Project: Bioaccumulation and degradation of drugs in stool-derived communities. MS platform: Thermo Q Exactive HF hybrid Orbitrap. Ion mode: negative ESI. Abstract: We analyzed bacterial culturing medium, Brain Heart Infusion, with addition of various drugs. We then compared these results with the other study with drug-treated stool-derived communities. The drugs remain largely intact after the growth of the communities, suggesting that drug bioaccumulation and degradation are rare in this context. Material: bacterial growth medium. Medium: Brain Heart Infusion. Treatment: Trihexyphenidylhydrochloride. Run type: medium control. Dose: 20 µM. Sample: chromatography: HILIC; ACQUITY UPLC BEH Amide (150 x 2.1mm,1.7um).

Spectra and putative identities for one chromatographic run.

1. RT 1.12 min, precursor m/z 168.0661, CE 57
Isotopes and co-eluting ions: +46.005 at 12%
108.0447 32 C6H6NO-
110.0090 7
121.0525 13
122.0605 65 C7H8NO-
124.9844 8
138.0558 22 C7H8NO2-
150.0551 100 C8H8NO2-
162.8004 8
166.0502 24
168.0665 24 precursor
C8H11NO3, seen as [M-H]-. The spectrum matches pyridoxine, c1(O)c(C)ncc(CO)c1CO (MSI level 2). Compound class: Organoheterocyclic compounds > Pyridines and derivatives.

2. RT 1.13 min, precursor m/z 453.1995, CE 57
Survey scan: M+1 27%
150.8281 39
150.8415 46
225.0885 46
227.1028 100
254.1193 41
Unknown.

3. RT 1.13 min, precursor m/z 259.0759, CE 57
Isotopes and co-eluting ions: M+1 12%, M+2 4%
56.0604 1
59.0127 3 C2H3O2-
71.0129 8 C3H3O2-
80.9643 2 HO3S-
82.0291 3 C4H4NO-
90.0089 1
93.0029 1
99.0555 1 C4H7N2O-
110.0241 1 C5H4NO2-
111.0194 3 C4H3N2O2-
111.0557 4 C5H7N2O-
113.0351 1 C4H5N2O2-
123.0194 3 C5H3N2O2-
125.0352 3 C5H5N2O2-
139.0506 14 C6H7N2O2-
139.0862 2 C7H11N2O-
141.0667 3 C6H9N2O2-
151.0505 11 C7H7N2O2-
165.8698 1
167.0821 20 C8H11N2O2-
172.0790 3 C8H14NOS-
187.0546 6 C7H11N2O2S-
193.0595 1 C9H9N2O3-
199.0547 12 C8H11N2O2S-
211.0724 4 C9H11N2O4-
215.0857 6 C9H15N2O2S-
241.0645 3 C10H13N2O3S-
259.0759 100 precursor
The ion is C10H15N2O4S-. Class: Carboximidic acids and derivatives. Estimated probability 1.00.

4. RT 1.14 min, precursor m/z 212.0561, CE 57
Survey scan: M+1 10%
63.9614 10
64.9692 13
98.0235 6 C4H4NO2-
107.0363 10
108.0446 67 C6H6NO-
130.9479 6
140.9991 6
152.0347 100 C7H6NO3-
182.0454 10 C8H8NO4-
207.0219 6
212.0555 74 precursor
The ion is C9H10NO5-. Estimated probability 0.99.

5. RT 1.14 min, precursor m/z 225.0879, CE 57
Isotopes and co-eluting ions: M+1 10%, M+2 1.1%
59.0128 6 C2H3O2-
67.0178 2 C4H3O-
71.0128 8 C3H3O2-
82.0285 3 C4H4NO-
84.0077 2 C3H2NO2-
84.0446 2 C4H6NO-
97.0397 3 C4H5N2O-
112.0401 8 C5H6NO2-
112.0474 1
113.0712 10 C5H9N2O-
123.0558 2 C6H7N2O-
125.0351 7 C5H5N2O2-
153.0665 9 C7H9N2O2-
165.0663 25 C8H9N2O2-
167.0460 12 C7H7N2O3-
179.0455 2 C8H7N2O3-
179.0824 4 C9H11N2O2-
181.0979 36 C9H13N2O2-
207.0776 5 C10H11N2O3-
225.0880 100 precursor
The ion is C10H13N2O4-. Class: Carboxylic acids and derivatives. Estimated probability 1.00.

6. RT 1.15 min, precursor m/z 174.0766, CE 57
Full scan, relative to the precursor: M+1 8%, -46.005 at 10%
57.0337 15 C3H5O-
58.0289 100 C2H4NO-
77.0791 14
78.9974 14
102.0552 20 C4H8NO2-
128.0709 45 C6H10NO2-
131.0904 17
154.1199 17
156.0661 61 C7H10NO3-
158.8801 16
174.0764 51 precursor
The ion is C7H12NO4-. Estimated probability 1.00.

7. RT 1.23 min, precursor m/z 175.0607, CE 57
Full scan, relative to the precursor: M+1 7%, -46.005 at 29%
57.0336 27 C3H5O-
58.9510 25
71.0493 100 C4H7O-
71.9606 24
72.9921 34 C2HO3-
85.0650 29 C5H9O-
96.1237 24
113.0598 86 C6H9O2-
175.0602 74 precursor
The ion is C7H11O5-. Estimated probability 1.00.

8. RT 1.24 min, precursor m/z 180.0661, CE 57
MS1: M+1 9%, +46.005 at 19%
60.0686 3
95.0363 5
122.9306 3
123.0319 14
137.0471 6
138.0555 36 C7H8NO2-
151.9865 3
166.9263 3
180.0661 100 precursor
The ion is C9H10NO3-. Estimated probability 1.00.
